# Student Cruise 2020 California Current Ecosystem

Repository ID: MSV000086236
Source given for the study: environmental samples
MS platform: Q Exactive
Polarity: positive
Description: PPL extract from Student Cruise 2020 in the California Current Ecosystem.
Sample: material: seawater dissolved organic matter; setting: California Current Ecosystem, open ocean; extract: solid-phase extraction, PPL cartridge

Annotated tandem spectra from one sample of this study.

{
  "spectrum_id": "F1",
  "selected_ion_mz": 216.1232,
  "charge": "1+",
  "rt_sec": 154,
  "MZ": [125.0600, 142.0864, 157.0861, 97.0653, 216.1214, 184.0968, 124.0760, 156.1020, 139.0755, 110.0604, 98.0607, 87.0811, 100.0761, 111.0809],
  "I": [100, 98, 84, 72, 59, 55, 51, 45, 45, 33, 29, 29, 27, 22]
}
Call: No annotation.

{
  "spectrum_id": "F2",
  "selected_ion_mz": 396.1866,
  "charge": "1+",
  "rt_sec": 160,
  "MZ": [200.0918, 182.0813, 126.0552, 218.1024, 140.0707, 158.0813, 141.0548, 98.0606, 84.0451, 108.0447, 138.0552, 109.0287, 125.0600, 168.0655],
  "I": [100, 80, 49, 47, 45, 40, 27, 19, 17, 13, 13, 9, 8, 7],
  "assignment": ["C9H14NO4+", "C9H12NO3+", "C6H8NO2+", "C9H16NO5+", "C7H10NO2+", "C7H12NO3+", "C7H9O3+", "C5H8NO+", "C4H6NO+", "C6H6NO+", "C7H8NO2+", "C6H5O2+", "C7H9O2+", "C8H10NO3+"]
}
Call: Likely formula C16H29NO10 ([M+H]+, ion C16H30NO10+). Likely class: Organooxygen compounds.

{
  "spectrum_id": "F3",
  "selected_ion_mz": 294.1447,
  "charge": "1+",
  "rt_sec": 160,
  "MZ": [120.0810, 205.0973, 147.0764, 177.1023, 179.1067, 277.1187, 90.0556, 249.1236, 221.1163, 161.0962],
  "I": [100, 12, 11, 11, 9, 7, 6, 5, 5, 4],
  "assignment": ["C8H10N+", "C11H13N2O2+", "C5H11N2O3+", "C10H13N2O+", "C11H15O2+", "C14H17N2O4+", "C3H8NO2+", "C13H17N2O3+", "", "C11H13O+"]
}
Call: Likely formula C14H19N3O4 ([M+H]+, ion C14H20N3O4+).

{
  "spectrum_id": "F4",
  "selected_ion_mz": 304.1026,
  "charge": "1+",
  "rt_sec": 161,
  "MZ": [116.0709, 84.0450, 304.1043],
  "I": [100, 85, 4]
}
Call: The ion is best explained as C12H18NO8+.

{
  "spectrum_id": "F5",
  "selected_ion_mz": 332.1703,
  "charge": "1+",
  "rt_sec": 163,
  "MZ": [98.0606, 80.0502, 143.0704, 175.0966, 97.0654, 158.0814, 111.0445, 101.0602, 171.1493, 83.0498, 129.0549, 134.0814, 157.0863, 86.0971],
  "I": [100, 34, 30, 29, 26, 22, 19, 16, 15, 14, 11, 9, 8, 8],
  "assignment": ["C5H8NO+", "C5H6N+", "C7H11O3+", "C8H15O4+", "C6H9O+", "C7H12NO3+", "C6H7O2+", "C5H9O2+", "", "C5H7O+", "C6H9O3+", "C5H12NO3+", "C8H13O3+", "C5H12N+"]
}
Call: Composition C15H26NO7+; not identified further.
